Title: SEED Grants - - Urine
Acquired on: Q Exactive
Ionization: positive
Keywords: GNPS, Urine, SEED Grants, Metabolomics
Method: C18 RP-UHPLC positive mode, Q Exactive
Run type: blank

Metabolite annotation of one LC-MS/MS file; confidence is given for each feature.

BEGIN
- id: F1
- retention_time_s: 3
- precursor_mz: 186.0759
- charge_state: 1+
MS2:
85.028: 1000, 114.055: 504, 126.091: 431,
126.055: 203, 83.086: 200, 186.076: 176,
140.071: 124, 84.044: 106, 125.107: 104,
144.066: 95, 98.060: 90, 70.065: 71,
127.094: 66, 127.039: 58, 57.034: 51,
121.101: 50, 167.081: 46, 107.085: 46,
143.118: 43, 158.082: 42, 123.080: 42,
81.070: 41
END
The ion is C8H12NO4+. Estimated probability 0.99.
Peak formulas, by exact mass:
  186.076 C8H12NO4+ (precursor)
  158.082 C7H12NO3+
  144.066 C6H10NO3+
  140.071 C7H10NO2+
  127.039 C6H7O3+
  126.055 C6H8NO2+
  114.055 C5H8NO2+
  98.060 C5H8NO+
  85.028 C4H5O2+
  84.044 C4H6NO+
  83.086 C6H11+
  81.070 C6H9+
  70.065 C4H8N+
  57.034 C3H5O+

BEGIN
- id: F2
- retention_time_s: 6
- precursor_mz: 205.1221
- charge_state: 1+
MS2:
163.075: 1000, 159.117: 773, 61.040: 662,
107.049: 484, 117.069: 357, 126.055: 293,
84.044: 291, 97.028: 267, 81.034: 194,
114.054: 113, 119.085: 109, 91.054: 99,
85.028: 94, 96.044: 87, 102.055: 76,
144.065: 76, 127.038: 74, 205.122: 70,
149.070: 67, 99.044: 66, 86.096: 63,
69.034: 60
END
The ion is C13H17O2+. Estimated probability 0.99.
Peak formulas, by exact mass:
  205.122 C13H17O2+ (precursor)
  163.075 C10H11O2+
  159.117 C12H15+
  119.085 C9H11+
  117.069 C9H9+
  107.049 C7H7O+
  99.044 C5H7O2+
  97.028 C5H5O2+
  91.054 C7H7+
  85.028 C4H5O2+
  81.034 C5H5O+
  69.034 C4H5O+
Structure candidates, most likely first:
  2-Hydroxyibuprofen, CC(C(=O)O)c1ccc(CC(C)(C)O)cc1 as [M+H-H2O]+ 0.30
  2-[4-(2-methylprop-1-enyl)phenyl]propanoic acid, CC(C)=Cc1ccc(C(C)C(=O)O)cc1 as [M+H]+ 0.04
  none of these 0.66

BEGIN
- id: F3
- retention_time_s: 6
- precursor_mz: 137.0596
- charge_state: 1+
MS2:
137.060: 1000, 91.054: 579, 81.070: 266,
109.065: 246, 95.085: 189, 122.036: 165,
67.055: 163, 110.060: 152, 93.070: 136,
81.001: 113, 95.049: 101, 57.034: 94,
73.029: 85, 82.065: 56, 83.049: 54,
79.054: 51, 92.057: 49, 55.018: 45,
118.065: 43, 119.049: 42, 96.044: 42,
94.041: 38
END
Likely formula C8H8O2 ([M+H]+, ion C8H9O2+). Estimated probability 0.79.
Peak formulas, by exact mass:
  137.060 C8H9O2+ (precursor)
  122.036 C7H6O2+•
  119.049 C8H7O+
  109.065 C7H9O+
  95.049 C6H7O+
  93.070 C7H9+
  91.054 C7H7+
  83.049 C5H7O+
  81.070 C6H9+
  79.054 C6H7+
  73.029 C3H5O2+
  67.055 C5H7+
  57.034 C3H5O+
  55.018 C3H3O+
Structure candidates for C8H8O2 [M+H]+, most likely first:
  4-ethylcyclohexa-3,5-diene-1,2-dione, CCC1=CC(=O)C(=O)C=C1 0.05
  3-ethylcyclohexa-3,5-diene-1,2-dione, CCC1=CC=CC(=O)C1=O 0.05
  2,6-Dimethylbenzoquinone, CC1=CC(=O)C=C(C)C1=O 0.04
  none of these 0.86

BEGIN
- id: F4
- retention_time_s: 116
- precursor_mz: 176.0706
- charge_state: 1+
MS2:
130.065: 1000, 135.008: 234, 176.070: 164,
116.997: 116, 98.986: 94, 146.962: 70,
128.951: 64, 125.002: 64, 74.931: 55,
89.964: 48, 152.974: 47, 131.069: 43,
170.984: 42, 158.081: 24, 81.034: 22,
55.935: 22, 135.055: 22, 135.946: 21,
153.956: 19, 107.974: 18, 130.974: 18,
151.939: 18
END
Likely formula C10H9NO2 ([M+H]+, ion C10H10NO2+). Estimated probability 0.99.
Peak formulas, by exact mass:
  176.070 C10H10NO2+ (precursor)
  130.065 C9H8N+
Structure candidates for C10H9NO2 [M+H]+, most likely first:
  Indole-3-acetic acid, O=C(O)Cc1c[nH]c2ccccc12 0.28
  none of these 0.72

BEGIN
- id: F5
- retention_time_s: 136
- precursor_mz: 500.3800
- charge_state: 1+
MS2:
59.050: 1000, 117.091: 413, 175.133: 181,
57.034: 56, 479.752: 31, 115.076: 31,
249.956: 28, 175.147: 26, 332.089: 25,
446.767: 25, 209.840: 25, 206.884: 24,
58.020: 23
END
[M+NH4]+ of C24H50O9: PPG (8), CC(O)COC(C)COC(C)COC(C)COC(C)COC(C)COC(C)COC(C)CO, or an isomer much like it. Estimated probability 0.97.
Peak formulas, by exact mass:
  175.133 C9H19O3+
  117.091 C6H13O2+
  59.050 C3H7O+
  57.034 C3H5O+
Structure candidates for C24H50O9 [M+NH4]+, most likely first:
  PPG (8), CC(O)COC(C)COC(C)COC(C)COC(C)COC(C)COC(C)COC(C)CO 0.38
  CC(O)COC(C)COC(C)COC(C)COCC(C)OCC(C)OCC(C)OCC(C)O 0.06
  none of these 0.56

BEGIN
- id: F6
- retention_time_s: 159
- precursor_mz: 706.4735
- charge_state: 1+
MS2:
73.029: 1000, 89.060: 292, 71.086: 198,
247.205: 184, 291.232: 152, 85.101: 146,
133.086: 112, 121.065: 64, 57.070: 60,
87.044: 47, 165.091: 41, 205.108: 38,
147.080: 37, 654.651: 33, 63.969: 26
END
Likely formula C36H64O12 ([M+NH4]+, ion C36H68NO12+). Estimated probability 0.93.
Peak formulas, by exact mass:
  291.232 C19H31O2+
  247.205 C17H27O+
  165.091 C10H13O2+
  133.086 C6H13O3+
  121.065 C8H9O+
  89.060 C4H9O2+
  87.044 C4H7O2+
  85.101 C6H13+
  73.029 C3H5O2+
  71.086 C5H11+
  57.070 C4H9+
Structure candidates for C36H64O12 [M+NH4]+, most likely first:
  CCCCCCCCCc1ccc(OCCOCCOCCOCCOCCOCCOCCOCCOCCOCCOC=O)cc1 (in silico) 0.15
  CCCCCCCCCc1ccc(OCCOCCOCCOCCOCCOCCOCCOCCOCCOCC(=O)OC)cc1 0.08
  CCCCCCCCCc1ccc(OCCOCCOCCOCCOCCOCCOCCOCCOCCOCCC(=O)O)cc1 0.07
  none of these 0.70

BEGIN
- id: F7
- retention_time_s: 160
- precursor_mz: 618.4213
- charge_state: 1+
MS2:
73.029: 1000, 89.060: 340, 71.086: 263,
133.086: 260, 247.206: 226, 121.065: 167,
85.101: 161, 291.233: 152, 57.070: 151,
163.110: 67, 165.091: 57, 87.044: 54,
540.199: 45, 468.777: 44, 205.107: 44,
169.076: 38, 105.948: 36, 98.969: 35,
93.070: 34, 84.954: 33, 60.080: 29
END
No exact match. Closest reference: Nonoxynol-9, CCCCCCCCCc1ccc(OCCOCCOCCOCCOCCOCCOCCOCCOCCO)cc1 ([M+NH4]+ 634.4525), shifted by -16.0313 (-CH4). That gives C32H56O10 ([M+NH4]+). Treat the relationship as a lead only.
Peak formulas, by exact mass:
  291.233 C19H31O2+
  247.206 C17H27O+
  205.107 C9H17O5+
  165.091 C10H13O2+
  133.086 C6H13O3+
  121.065 C8H9O+
  93.070 C7H9+
  89.060 C4H9O2+
  87.044 C4H7O2+
  85.101 C6H13+
  73.029 C3H5O2+
  71.086 C5H11+
  57.070 C4H9+

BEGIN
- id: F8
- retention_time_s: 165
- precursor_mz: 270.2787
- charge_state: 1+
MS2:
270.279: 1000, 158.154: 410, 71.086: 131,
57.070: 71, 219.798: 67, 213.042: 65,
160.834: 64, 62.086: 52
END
Likely formula C17H35NO ([M+H]+, ion C17H36NO+). Estimated probability 0.93.
Peak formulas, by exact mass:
  270.279 C17H36NO+ (precursor)
  158.154 C9H20NO+
  71.086 C5H11+
  57.070 C4H9+
Structure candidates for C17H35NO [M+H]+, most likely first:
  N,N-bis(2-ethylhexyl)formamide, CCCCC(CC)CN(C=O)CC(CC)CCCC 0.14
  N,N-dioctylformamide, CCCCCCCCN(C=O)CCCCCCCC 0.06
  N-octylnonanamide, CCCCCCCCNC(=O)CCCCCCCC 0.04
  none of these 0.76

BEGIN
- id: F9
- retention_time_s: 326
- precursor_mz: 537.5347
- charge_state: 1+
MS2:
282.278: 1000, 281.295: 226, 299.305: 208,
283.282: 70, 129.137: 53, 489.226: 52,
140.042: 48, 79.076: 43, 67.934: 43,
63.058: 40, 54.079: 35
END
Likely formula C34H68N2O2 ([M+H]+, ion C34H69N2O2+). Estimated probability 0.98.
Peak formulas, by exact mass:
  299.305 C18H39N2O+
  282.278 C18H36NO+
  281.295 C18H37N2+
Structure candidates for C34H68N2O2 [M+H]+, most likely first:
  N-[2-(hexadecanoylamino)ethyl]hexadecanamide, CCCCCCCCCCCCCCCC(=O)NCCNC(=O)CCCCCCCCCCCCCCC 0.58
  none of these 0.42

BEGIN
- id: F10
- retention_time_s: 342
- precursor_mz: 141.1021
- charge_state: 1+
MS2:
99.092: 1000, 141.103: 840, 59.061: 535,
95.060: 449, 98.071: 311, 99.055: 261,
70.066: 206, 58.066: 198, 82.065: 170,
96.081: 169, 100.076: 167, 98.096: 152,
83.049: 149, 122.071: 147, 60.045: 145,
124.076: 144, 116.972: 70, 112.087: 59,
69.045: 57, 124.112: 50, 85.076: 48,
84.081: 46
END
The ion is C7H13N2O+. Estimated probability 0.99.
Peak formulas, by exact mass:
  141.103 C7H13N2O+ (precursor)
  124.076 C7H10NO+
  100.076 C5H10NO+
  99.092 C5H11N2+
  99.055 C4H7N2O+
  98.096 C6H12N+
  96.081 C6H10N+
  95.060 C5H7N2+
  85.076 C4H9N2+
  84.081 C5H10N+
  83.049 C5H7O+
  82.065 C5H8N+
  70.066 C4H8N+
  69.045 C3H5N2+
  60.045 C2H6NO+
  59.061 C2H7N2+
  58.066 C3H8N+

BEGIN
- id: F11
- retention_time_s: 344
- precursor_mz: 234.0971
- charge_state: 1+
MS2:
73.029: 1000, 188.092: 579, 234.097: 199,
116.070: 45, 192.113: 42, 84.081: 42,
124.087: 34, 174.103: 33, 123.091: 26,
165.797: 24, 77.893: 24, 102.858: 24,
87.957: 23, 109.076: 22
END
The ion is C9H16NO6+. Likely class: Carboxylic acids and derivatives. Estimated probability 0.99.
Peak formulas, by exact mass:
  234.097 C9H16NO6+ (precursor)
  188.092 C8H14NO4+
  116.070 C5H10NO2+
  84.081 C5H10N+
  73.029 C3H5O2+
Structure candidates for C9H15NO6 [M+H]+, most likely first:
  2-[bis(2-formyloxyethyl)amino]ethyl formate, O=COCCN(CCOC=O)CCOC=O 0.42
  3-[bis(2-formyloxyethyl)amino]propanoic acid, O=COCCN(CCOC=O)CCC(=O)O 0.05
  3-[bis(2-carboxyethyl)amino]propanoic acid, O=C(O)CCN(CCC(=O)O)CCC(=O)O 0.04
  none of these 0.49

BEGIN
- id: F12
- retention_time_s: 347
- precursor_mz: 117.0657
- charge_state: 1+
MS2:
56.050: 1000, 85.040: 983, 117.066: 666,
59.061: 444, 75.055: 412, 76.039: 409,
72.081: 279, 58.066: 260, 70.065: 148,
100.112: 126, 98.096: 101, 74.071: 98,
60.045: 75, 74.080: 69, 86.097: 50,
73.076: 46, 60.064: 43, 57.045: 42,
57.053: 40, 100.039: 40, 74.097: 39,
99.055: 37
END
The ion is C4H9N2O2+. Estimated probability 1.00.
Peak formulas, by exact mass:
  117.066 C4H9N2O2+ (precursor)
  100.039 C4H6NO2+
  85.040 C3H5N2O+
  76.039 C2H6NO2+
  75.055 C2H7N2O+
  73.076 C3H9N2+
  60.045 C2H6NO+
  59.061 C2H7N2+
  58.066 C3H8N+
  57.045 C2H5N2+
  56.050 C3H6N+
